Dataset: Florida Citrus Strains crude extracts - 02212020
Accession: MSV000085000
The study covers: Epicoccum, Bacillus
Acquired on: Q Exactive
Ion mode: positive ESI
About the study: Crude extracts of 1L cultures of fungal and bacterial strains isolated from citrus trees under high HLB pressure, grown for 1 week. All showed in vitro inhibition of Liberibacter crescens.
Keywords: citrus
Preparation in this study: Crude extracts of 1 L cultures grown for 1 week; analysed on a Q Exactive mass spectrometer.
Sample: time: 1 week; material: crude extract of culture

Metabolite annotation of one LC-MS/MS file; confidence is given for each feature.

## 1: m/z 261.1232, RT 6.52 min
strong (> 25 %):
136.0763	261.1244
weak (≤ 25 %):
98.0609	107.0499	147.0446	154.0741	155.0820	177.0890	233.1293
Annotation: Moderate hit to cyclo(tyrosyl-prolyl), O=C1C(Cc2ccc(O)cc2)N=C(O)C2CCCN12; C14H16N2O3 as [M+H]+. The formula is firmer than the structure. Belongs to Carboxylic acids and derivatives.
Assigned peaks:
- 98.0609 = C5H8NO+
- 107.0499 = C7H7O+
- 136.0763 = C8H10NO+
- 147.0446 = C9H7O2+
- 155.0820 = C7H11N2O2+
- 233.1293 = C13H17N2O2+ (loss of CO)
- 261.1244 = precursor

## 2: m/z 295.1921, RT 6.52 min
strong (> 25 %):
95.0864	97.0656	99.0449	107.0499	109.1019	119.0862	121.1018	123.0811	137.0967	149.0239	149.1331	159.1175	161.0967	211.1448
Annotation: Composition C17H27O4+; not identified further. Confidence 0.99.
Assigned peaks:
- 95.0864 = C7H11+
- 97.0656 = C6H9O+
- 99.0449 = C5H7O2+
- 107.0499 = C7H7O+
- 109.1019 = C8H13+
- 119.0862 = C9H11+
- 121.1018 = C9H13+
- 123.0811 = C8H11O+
- 137.0967 = C9H13O+
- 149.0239 = C8H5O3+
- 149.1331 = C11H17+
- 159.1175 = C12H15+
- 161.0967 = C11H13O+

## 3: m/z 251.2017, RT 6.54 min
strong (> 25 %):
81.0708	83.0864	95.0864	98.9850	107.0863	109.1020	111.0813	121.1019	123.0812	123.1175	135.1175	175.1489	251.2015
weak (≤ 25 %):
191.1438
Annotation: Composition C16H27O2+; not identified further. Confidence 1.00.
Assigned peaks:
- 81.0708 = C6H9+
- 83.0864 = C6H11+
- 95.0864 = C7H11+
- 107.0863 = C8H11+
- 109.1020 = C8H13+
- 111.0813 = C7H11O+
- 121.1019 = C9H13+
- 123.0812 = C8H11O+
- 123.1175 = C9H15+
- 135.1175 = C10H15+
- 175.1489 = C13H19+ (loss of C3H8O2)
- 191.1438 = C13H19O+ (loss of C3H8O)
- 251.2015 = precursor

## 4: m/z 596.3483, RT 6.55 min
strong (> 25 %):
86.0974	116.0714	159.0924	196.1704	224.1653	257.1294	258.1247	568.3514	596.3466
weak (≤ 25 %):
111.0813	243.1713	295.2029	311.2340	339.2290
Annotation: Ion C32H46N5O6+, likely [M+H]+ of C32H45N5O6; structure open. Class: Peptidomimetics. Confidence 1.00.
Assigned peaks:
- 86.0974 = C5H12N+
- 111.0813 = C7H11O+
- 116.0714 = C5H10NO2+
- 159.0924 = C10H11N2+
- 196.1704 = C12H22NO+
- 224.1653 = C13H22NO2+
- 243.1713 = C12H23N2O3+
- 257.1294 = C15H17N2O2+
- 258.1247 = C14H16N3O2+
- 295.2029 = C16H27N2O3+
- 311.2340 = C17H31N2O3+
- 339.2290 = C18H31N2O4+
- 568.3514 = C31H46N5O5+ (loss of CO)
- 596.3466 = precursor

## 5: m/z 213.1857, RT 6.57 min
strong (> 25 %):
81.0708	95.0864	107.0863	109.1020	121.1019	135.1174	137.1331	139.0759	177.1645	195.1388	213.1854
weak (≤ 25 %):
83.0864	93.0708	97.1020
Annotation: Ion C13H25O2+, likely [M+H]+ of C13H24O2; structure open. Confidence 0.90.
Assigned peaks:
- 81.0708 = C6H9+
- 83.0864 = C6H11+
- 93.0708 = C7H9+
- 95.0864 = C7H11+
- 97.1020 = C7H13+
- 107.0863 = C8H11+
- 109.1020 = C8H13+
- 135.1174 = C10H15+ (loss of C3H10O2)
- 137.1331 = C10H17+ (loss of C3H8O2)
- 177.1645 = C13H21+ (loss of 2 H2O)
- 213.1854 = precursor

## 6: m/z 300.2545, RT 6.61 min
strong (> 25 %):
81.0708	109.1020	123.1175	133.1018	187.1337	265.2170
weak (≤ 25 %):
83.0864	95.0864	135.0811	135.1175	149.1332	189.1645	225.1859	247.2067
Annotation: Composition C17H34NO3+; not identified further. Confidence 1.00.
Assigned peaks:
- 81.0708 = C6H9+
- 83.0864 = C6H11+
- 95.0864 = C7H11+
- 109.1020 = C8H13+
- 123.1175 = C9H15+
- 133.1018 = C10H13+
- 135.0811 = C9H11O+
- 135.1175 = C10H15+
- 149.1332 = C11H17+
- 187.1337 = C10H19O3+
- 189.1645 = C14H21+
- 225.1859 = C14H25O2+ (loss of C3H9NO)
- 247.2067 = C17H27O+ (loss of 2 H2O + NH3)
- 265.2170 = C17H29O2+ (loss of H2O + NH3)

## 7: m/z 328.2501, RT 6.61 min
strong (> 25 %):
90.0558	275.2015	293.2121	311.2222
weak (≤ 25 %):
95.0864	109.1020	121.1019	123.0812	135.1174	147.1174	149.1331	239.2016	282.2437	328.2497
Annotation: Composition C18H34NO4+; not identified further. Confidence 1.00.
Assigned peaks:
- 95.0864 = C7H11+
- 109.1020 = C8H13+
- 121.1019 = C9H13+
- 123.0812 = C8H11O+
- 135.1174 = C10H15+
- 147.1174 = C11H15+
- 149.1331 = C11H17+
- 239.2016 = C15H27O2+ (loss of C3H7NO2)
- 275.2015 = C18H27O2+ (loss of 2 H2O + NH3)
- 282.2437 = C17H32NO2+ (loss of CH2O2)
- 293.2121 = C18H29O3+ (loss of H2O + NH3)
- 311.2222 = C18H31O4+ (loss of NH3)
- 328.2497 = precursor

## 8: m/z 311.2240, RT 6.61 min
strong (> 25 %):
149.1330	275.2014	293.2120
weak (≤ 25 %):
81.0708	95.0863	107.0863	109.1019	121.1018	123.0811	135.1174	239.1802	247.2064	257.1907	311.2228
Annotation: Composition C18H31O4+; not identified further. Class: Fatty Acyls. Confidence 1.00.
Assigned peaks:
- 81.0708 = C6H9+
- 95.0863 = C7H11+
- 107.0863 = C8H11+
- 109.1019 = C8H13+
- 121.1018 = C9H13+
- 123.0811 = C8H11O+
- 135.1174 = C10H15+
- 149.1330 = C11H17+
- 239.1802 = C18H23+ (loss of H8O4)
- 247.2064 = C17H27O+ (loss of CH2O2 + H2O)
- 257.1907 = C18H25O+ (loss of 3 H2O)
- 275.2014 = C18H27O2+ (loss of 2 H2O)
- 293.2120 = C18H29O3+ (loss of H2O)
- 311.2228 = precursor

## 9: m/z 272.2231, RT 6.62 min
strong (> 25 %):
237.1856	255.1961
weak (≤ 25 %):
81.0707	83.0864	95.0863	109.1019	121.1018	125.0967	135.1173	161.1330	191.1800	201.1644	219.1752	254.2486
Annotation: Composition C15H30NO3+; not identified further. Confidence 1.00.
Assigned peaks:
- 81.0707 = C6H9+
- 83.0864 = C6H11+
- 95.0863 = C7H11+
- 109.1019 = C8H13+
- 121.1018 = C9H13+
- 125.0967 = C8H13O+
- 135.1173 = C10H15+
- 161.1330 = C12H17+
- 191.1800 = C14H23+ (loss of CH7NO3)
- 201.1644 = C15H21+ (loss of H9NO3)
- 219.1752 = C15H23O+ (loss of 2 H2O + NH3)
- 237.1856 = C15H25O2+ (loss of H2O + NH3)
- 255.1961 = C15H27O3+ (loss of NH3)

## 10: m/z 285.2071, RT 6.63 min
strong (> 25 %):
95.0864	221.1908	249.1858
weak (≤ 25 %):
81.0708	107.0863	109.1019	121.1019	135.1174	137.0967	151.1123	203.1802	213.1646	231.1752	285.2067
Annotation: Level 3: related to the [M+H]+ ion of 8-hydroxy-8-(3-octyloxiran-2-yl)octanoic acid, CCCCCCCCC1OC1C(O)CCCCCCC(=O)O, with -C2H6 (-30.0470 Da). (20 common, 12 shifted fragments) Ion C16H29O4+, neutral C16H28O4. The link is tentative.
Assigned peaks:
- 81.0708 = C6H9+
- 95.0864 = C7H11+
- 107.0863 = C8H11+
- 109.1019 = C8H13+
- 121.1019 = C9H13+
- 135.1174 = C10H15+
- 137.0967 = C9H13O+
- 151.1123 = C10H15O+
- 203.1802 = C15H23+ (loss of CH6O4)
- 213.1646 = C16H21+ (loss of H8O4)
- 221.1908 = C15H25O+ (loss of CH2O2 + H2O)
- 231.1752 = C16H23O+ (loss of 3 H2O)
- 249.1858 = C16H25O2+ (loss of 2 H2O)
- 285.2067 = precursor

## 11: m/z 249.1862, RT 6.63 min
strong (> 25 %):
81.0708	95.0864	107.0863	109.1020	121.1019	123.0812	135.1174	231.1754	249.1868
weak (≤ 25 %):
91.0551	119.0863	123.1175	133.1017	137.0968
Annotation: Composition C16H25O2+; not identified further. Confidence 1.00.
Assigned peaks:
- 81.0708 = C6H9+
- 91.0551 = C7H7+
- 95.0864 = C7H11+
- 107.0863 = C8H11+
- 109.1020 = C8H13+
- 119.0863 = C9H11+
- 121.1019 = C9H13+
- 123.0812 = C8H11O+
- 123.1175 = C9H15+
- 133.1017 = C10H13+
- 135.1174 = C10H15+
- 137.0968 = C9H13O+
- 231.1754 = C16H23O+ (loss of H2O)
- 249.1868 = precursor

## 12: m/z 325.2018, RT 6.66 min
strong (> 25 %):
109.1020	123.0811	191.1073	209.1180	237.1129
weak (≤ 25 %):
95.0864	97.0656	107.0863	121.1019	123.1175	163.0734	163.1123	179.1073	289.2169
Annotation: Ion formula probably C18H29O5+. Confidence 0.75.
Assigned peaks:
- 95.0864 = C7H11+
- 97.0656 = C6H9O+
- 107.0863 = C8H11+
- 109.1020 = C8H13+
- 121.1019 = C9H13+
- 123.0811 = C8H11O+
- 123.1175 = C9H15+
- 163.1123 = C11H15O+
- 179.1073 = C11H15O2+
- 191.1073 = C12H15O2+
- 209.1180 = C12H17O3+
- 237.1129 = C13H17O4+ (loss of C5H12O)

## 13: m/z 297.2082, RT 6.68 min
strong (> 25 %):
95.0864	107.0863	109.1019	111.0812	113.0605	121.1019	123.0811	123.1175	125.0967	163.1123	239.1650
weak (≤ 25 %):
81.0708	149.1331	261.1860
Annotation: Composition C17H29O4+; not identified further. Confidence 0.97.
Assigned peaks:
- 81.0708 = C6H9+
- 95.0864 = C7H11+
- 107.0863 = C8H11+
- 109.1019 = C8H13+
- 111.0812 = C7H11O+
- 113.0605 = C6H9O2+
- 121.1019 = C9H13+
- 123.0811 = C8H11O+
- 123.1175 = C9H15+
- 125.0967 = C8H13O+
- 149.1331 = C11H17+
- 163.1123 = C11H15O+
- 239.1650 = C14H23O3+ (loss of C3H6O)
- 261.1860 = C17H25O2+ (loss of 2 H2O)

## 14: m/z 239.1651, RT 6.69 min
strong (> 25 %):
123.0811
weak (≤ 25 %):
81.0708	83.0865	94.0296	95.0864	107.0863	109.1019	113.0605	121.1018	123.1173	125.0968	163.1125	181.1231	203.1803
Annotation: Composition C14H23O3+; not identified further. Confidence 1.00. Possibly an in-source product of 13.
Assigned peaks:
- 81.0708 = C6H9+
- 83.0865 = C6H11+
- 95.0864 = C7H11+
- 107.0863 = C8H11+
- 109.1019 = C8H13+
- 113.0605 = C6H9O2+
- 121.1018 = C9H13+
- 123.0811 = C8H11O+
- 123.1173 = C9H15+
- 125.0968 = C8H13O+
- 163.1125 = C11H15O+ (loss of C3H8O2)
- 181.1231 = C11H17O2+ (loss of C3H6O)

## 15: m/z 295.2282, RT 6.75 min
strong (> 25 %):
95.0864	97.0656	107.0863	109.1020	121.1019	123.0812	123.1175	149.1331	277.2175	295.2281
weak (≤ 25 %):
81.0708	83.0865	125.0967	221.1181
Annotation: Composition C18H31O3+; not identified further. Confidence 1.00.
Assigned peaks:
- 81.0708 = C6H9+
- 83.0865 = C6H11+
- 95.0864 = C7H11+
- 97.0656 = C6H9O+
- 107.0863 = C8H11+
- 109.1020 = C8H13+
- 121.1019 = C9H13+
- 123.0812 = C8H11O+
- 123.1175 = C9H15+
- 125.0967 = C8H13O+
- 149.1331 = C11H17+
- 277.2175 = C18H29O2+ (loss of H2O)
- 295.2281 = precursor

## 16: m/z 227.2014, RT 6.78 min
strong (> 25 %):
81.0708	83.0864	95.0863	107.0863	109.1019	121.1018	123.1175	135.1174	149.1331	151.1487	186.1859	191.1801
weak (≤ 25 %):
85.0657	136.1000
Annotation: Composition C14H27O2+; not identified further. Confidence 1.00.
Assigned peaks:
- 81.0708 = C6H9+
- 83.0864 = C6H11+
- 85.0657 = C5H9O+
- 95.0863 = C7H11+
- 107.0863 = C8H11+
- 109.1019 = C8H13+
- 121.1018 = C9H13+
- 123.1175 = C9H15+
- 149.1331 = C11H17+ (loss of C3H10O2)
- 151.1487 = C11H19+ (loss of C3H8O2)
- 191.1801 = C14H23+ (loss of 2 H2O)

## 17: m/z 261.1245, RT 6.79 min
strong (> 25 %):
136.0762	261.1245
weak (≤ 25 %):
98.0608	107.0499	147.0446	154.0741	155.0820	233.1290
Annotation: [M+H]+ of C14H16N2O3. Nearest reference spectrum cyclo(tyrosyl-prolyl), c1cc(O)ccc1CC1N=C(O)C2CCCN2C1=O; the fit is partial, so an isomer is as likely. Compound class: Carboxylic acids and derivatives.
Assigned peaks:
- 98.0608 = C5H8NO+
- 107.0499 = C7H7O+
- 136.0762 = C8H10NO+
- 147.0446 = C9H7O2+
- 155.0820 = C7H11N2O2+
- 233.1290 = C13H17N2O2+ (loss of CO)
- 261.1245 = precursor

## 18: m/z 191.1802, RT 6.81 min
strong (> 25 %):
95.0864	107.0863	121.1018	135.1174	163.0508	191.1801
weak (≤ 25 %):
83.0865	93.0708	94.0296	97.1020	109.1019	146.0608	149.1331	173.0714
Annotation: Composition C14H23+; not identified further. Confidence 1.00.
Assigned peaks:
- 83.0865 = C6H11+
- 93.0708 = C7H9+ (loss of C7H14)
- 95.0864 = C7H11+ (loss of C7H12)
- 97.1020 = C7H13+ (loss of C7H10)
- 107.0863 = C8H11+ (loss of C6H12)
- 109.1019 = C8H13+ (loss of C6H10)
- 121.1018 = C9H13+ (loss of C5H10)
- 135.1174 = C10H15+ (loss of C4H8)
- 149.1331 = C11H17+ (loss of C3H6)
- 191.1801 = precursor

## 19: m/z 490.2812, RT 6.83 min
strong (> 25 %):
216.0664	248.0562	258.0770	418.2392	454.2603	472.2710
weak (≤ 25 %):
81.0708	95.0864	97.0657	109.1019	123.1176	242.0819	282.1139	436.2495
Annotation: Composition C27H40NO7+; not identified further. Confidence 0.99.
Assigned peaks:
- 81.0708 = C6H9+
- 95.0864 = C7H11+
- 97.0657 = C6H9O+
- 109.1019 = C8H13+
- 123.1176 = C9H15+
- 216.0664 = C12H10NO3+
- 242.0819 = C14H12NO3+
- 248.0562 = C12H10NO5+
- 258.0770 = C14H12NO4+
- 418.2392 = C27H32NO3+ (loss of H8O4)
- 436.2495 = C27H34NO4+ (loss of 3 H2O)
- 454.2603 = C27H36NO5+ (loss of 2 H2O)
- 472.2710 = C27H38NO6+ (loss of H2O)

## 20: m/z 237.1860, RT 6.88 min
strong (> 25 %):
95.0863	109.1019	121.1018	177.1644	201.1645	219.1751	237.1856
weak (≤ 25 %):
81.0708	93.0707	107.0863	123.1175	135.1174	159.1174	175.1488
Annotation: Composition C15H25O2+; not identified further. Confidence 1.00.
Assigned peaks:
- 81.0708 = C6H9+
- 93.0707 = C7H9+
- 95.0863 = C7H11+
- 107.0863 = C8H11+
- 109.1019 = C8H13+
- 121.1018 = C9H13+
- 123.1175 = C9H15+
- 135.1174 = C10H15+
- 159.1174 = C12H15+ (loss of C3H10O2)
- 175.1488 = C13H19+ (loss of C2H6O2)
- 177.1644 = C13H21+ (loss of C2H4O2)
- 201.1645 = C15H21+ (loss of 2 H2O)
- 219.1751 = C15H23O+ (loss of H2O)
- 237.1856 = precursor

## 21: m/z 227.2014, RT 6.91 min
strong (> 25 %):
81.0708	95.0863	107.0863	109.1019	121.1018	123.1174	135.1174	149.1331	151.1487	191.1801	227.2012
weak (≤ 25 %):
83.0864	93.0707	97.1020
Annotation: Composition C14H27O2+; not identified further. Confidence 1.00.
Assigned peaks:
- 81.0708 = C6H9+
- 83.0864 = C6H11+
- 93.0707 = C7H9+
- 95.0863 = C7H11+
- 97.1020 = C7H13+
- 107.0863 = C8H11+
- 109.1019 = C8H13+
- 121.1018 = C9H13+
- 123.1174 = C9H15+
- 149.1331 = C11H17+ (loss of C3H10O2)
- 151.1487 = C11H19+ (loss of C3H8O2)
- 191.1801 = C14H23+ (loss of 2 H2O)
- 227.2012 = precursor

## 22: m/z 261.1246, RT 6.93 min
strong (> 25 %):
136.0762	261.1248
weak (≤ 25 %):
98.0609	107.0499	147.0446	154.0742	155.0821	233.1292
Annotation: [M+H]+, C14H16N2O3, O=C1C(Cc2ccc(O)cc2)N=C(O)C2CCCN12, cyclo(tyrosyl-prolyl) [level 2]. Class: Carboxylic acids and derivatives.
Assigned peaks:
- 98.0609 = C5H8NO+
- 107.0499 = C7H7O+ hydroxybenzyl
- 136.0762 = C8H10NO+ tyrosine immonium
- 147.0446 = C9H7O2+
- 155.0821 = C7H11N2O2+ (*C1N=C(O)C2CCCN2C1=O)
- 233.1292 = C13H17N2O2+ (loss of CO)
- 261.1248 = precursor

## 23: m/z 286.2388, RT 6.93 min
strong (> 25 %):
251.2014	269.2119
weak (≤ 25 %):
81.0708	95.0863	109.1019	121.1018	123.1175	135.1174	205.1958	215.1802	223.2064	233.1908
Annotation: Composition C16H32NO3+; not identified further. Confidence 1.00.
Assigned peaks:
- 81.0708 = C6H9+
- 95.0863 = C7H11+
- 109.1019 = C8H13+
- 121.1018 = C9H13+
- 123.1175 = C9H15+
- 135.1174 = C10H15+
- 205.1958 = C15H25+ (loss of CH7NO3)
- 215.1802 = C16H23+ (loss of H9NO3)
- 223.2064 = C15H27O+ (loss of CH5NO2)
- 233.1908 = C16H25O+ (loss of 2 H2O + NH3)
- 251.2014 = C16H27O2+ (loss of H2O + NH3)
- 269.2119 = C16H29O3+ (loss of NH3)

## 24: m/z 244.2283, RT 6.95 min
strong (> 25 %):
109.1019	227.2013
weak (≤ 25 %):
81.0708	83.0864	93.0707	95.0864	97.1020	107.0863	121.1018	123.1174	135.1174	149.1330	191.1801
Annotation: Composition C14H30NO2+; not identified further. Confidence 1.00.
Assigned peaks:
- 81.0708 = C6H9+
- 83.0864 = C6H11+
- 93.0707 = C7H9+
- 95.0864 = C7H11+
- 97.1020 = C7H13+
- 107.0863 = C8H11+
- 109.1019 = C8H13+
- 121.1018 = C9H13+
- 123.1174 = C9H15+
- 149.1330 = C11H17+ (loss of C3H13NO2)
- 191.1801 = C14H23+ (loss of 2 H2O + NH3)
- 227.2013 = C14H27O2+ (loss of NH3)

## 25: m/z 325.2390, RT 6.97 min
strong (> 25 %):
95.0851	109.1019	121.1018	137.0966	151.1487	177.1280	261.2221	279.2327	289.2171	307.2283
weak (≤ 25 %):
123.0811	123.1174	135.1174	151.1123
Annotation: Composition C19H33O4+; not identified further. Confidence 0.98.
Assigned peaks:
- 95.0851 = C7H11+
- 109.1019 = C8H13+
- 121.1018 = C9H13+
- 123.0811 = C8H11O+
- 123.1174 = C9H15+
- 135.1174 = C10H15+
- 137.0966 = C9H13O+
- 151.1123 = C10H15O+
- 151.1487 = C11H19+
- 177.1280 = C12H17O+
- 261.2221 = C18H29O+ (loss of CH2O2 + H2O)
- 279.2327 = C18H31O2+ (loss of CH2O2)
- 289.2171 = C19H29O2+ (loss of 2 H2O)
- 307.2283 = C19H31O3+ (loss of H2O)

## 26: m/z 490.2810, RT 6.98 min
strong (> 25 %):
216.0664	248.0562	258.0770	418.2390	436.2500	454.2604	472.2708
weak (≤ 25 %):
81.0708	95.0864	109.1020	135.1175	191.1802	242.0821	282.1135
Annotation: Composition C27H40NO7+; not identified further. Confidence 0.99.
Assigned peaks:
- 81.0708 = C6H9+
- 95.0864 = C7H11+
- 109.1020 = C8H13+
- 135.1175 = C10H15+
- 191.1802 = C14H23+
- 216.0664 = C12H10NO3+
- 242.0821 = C14H12NO3+
- 248.0562 = C12H10NO5+
- 258.0770 = C14H12NO4+
- 418.2390 = C27H32NO3+ (loss of H8O4)
- 436.2500 = C27H34NO4+ (loss of 3 H2O)
- 454.2604 = C27H36NO5+ (loss of 2 H2O)
- 472.2708 = C27H38NO6+ (loss of H2O)

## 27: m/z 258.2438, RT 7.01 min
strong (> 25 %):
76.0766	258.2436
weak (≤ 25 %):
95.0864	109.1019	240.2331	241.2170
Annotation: Level 2: Lauric isopropanolamide | C15H31NO2 | [M+H]+ | CCCCCCCCCCCC(=O)NCC(C)O Chain, branch and double-bond positions are not determined. Class: Lipids and lipid-like molecules / Fatty Acyls.
Assigned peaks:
- 76.0766 = C3H10NO+
- 95.0864 = C7H11+
- 109.1019 = C8H13+
- 240.2331 = C15H30NO+ (loss of H2O)
- 241.2170 = C15H29O2+ (loss of NH3)
- 258.2436 = precursor

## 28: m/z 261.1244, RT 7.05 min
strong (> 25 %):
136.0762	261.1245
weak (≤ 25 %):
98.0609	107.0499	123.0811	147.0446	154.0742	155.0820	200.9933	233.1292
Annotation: Tentative: cyclo(tyrosyl-prolyl) (C14H16N2O3, [M+H]+), O=C1C(Cc2ccc(O)cc2)N=C(O)C2CCCN12, or a close isomer. Belongs to Organic acids and derivatives / Carboxylic acids and derivatives.
Assigned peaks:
- 98.0609 = C5H8NO+
- 107.0499 = C7H7O+
- 136.0762 = C8H10NO+
- 147.0446 = C9H7O2+
- 155.0820 = C7H11N2O2+
- 233.1292 = C13H17N2O2+ (loss of CO)
- 261.1245 = precursor

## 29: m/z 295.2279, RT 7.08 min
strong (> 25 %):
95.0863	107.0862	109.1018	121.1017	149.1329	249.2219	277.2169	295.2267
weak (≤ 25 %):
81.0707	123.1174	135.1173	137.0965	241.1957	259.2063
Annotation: Composition C18H31O3+; not identified further. Confidence 1.00.
Assigned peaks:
- 81.0707 = C6H9+
- 95.0863 = C7H11+
- 107.0862 = C8H11+
- 109.1018 = C8H13+
- 121.1017 = C9H13+
- 123.1174 = C9H15+
- 135.1173 = C10H15+
- 137.0965 = C9H13O+
- 149.1329 = C11H17+
- 241.1957 = C18H25+ (loss of 3 H2O)
- 249.2219 = C17H29O+ (loss of CH2O2)
- 259.2063 = C18H27O+ (loss of 2 H2O)
- 277.2169 = C18H29O2+ (loss of H2O)
- 295.2267 = precursor

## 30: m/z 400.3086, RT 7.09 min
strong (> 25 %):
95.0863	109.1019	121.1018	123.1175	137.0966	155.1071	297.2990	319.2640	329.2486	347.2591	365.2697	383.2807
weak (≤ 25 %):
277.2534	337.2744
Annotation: Composition C22H42NO5+; not identified further. Confidence 1.00.
Assigned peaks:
- 95.0863 = C7H11+
- 109.1019 = C8H13+
- 121.1018 = C9H13+
- 123.1175 = C9H15+
- 137.0966 = C9H13O+
- 155.1071 = C9H15O2+
- 277.2534 = C19H33O+
- 319.2640 = C21H35O2+ (loss of CH7NO3)
- 329.2486 = C22H33O2+ (loss of H9NO3)
- 337.2744 = C21H37O3+ (loss of CH5NO2)
- 347.2591 = C22H35O3+ (loss of 2 H2O + NH3)
- 365.2697 = C22H37O4+ (loss of H2O + NH3)
- 383.2807 = C22H39O5+ (loss of NH3)

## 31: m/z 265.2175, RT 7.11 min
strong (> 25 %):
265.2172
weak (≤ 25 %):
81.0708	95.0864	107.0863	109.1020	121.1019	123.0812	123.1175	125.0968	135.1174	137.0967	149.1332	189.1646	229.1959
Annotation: Composition C17H29O2+; not identified further. Confidence 0.99.
Assigned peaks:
- 81.0708 = C6H9+
- 95.0864 = C7H11+
- 107.0863 = C8H11+
- 109.1020 = C8H13+
- 121.1019 = C9H13+
- 123.0812 = C8H11O+
- 123.1175 = C9H15+
- 125.0968 = C8H13O+
- 135.1174 = C10H15+
- 137.0967 = C9H13O+
- 149.1332 = C11H17+
- 189.1646 = C14H21+ (loss of C3H8O2)
- 229.1959 = C17H25+ (loss of 2 H2O)
- 265.2172 = precursor

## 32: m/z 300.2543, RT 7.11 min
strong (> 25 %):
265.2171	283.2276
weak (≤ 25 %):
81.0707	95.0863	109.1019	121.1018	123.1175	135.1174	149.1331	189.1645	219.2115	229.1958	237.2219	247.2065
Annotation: Ion C17H34NO3+, likely [M+NH4]+ of C17H30O3; structure open. Confidence 0.98.
Assigned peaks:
- 81.0707 = C6H9+
- 95.0863 = C7H11+
- 109.1019 = C8H13+
- 121.1018 = C9H13+
- 123.1175 = C9H15+
- 135.1174 = C10H15+
- 149.1331 = C11H17+
- 189.1645 = C14H21+
- 219.2115 = C16H27+ (loss of CH7NO3)
- 229.1958 = C17H25+ (loss of H9NO3)
- 237.2219 = C16H29O+ (loss of CH5NO2)
- 247.2065 = C17H27O+ (loss of 2 H2O + NH3)
- 265.2171 = C17H29O2+ (loss of H2O + NH3)
- 283.2276 = C17H31O3+ (loss of NH3)

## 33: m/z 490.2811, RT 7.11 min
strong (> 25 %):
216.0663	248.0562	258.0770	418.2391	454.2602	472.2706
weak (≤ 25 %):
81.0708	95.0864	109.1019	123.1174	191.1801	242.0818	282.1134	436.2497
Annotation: Composition C27H40NO7+; not identified further. Confidence 0.99.
Assigned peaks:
- 81.0708 = C6H9+
- 95.0864 = C7H11+
- 109.1019 = C8H13+
- 123.1174 = C9H15+
- 191.1801 = C14H23+
- 216.0663 = C12H10NO3+
- 242.0818 = C14H12NO3+
- 248.0562 = C12H10NO5+
- 258.0770 = C14H12NO4+
- 418.2391 = C27H32NO3+ (loss of H8O4)
- 436.2497 = C27H34NO4+ (loss of 3 H2O)
- 454.2602 = C27H36NO5+ (loss of 2 H2O)
- 472.2706 = C27H38NO6+ (loss of H2O)
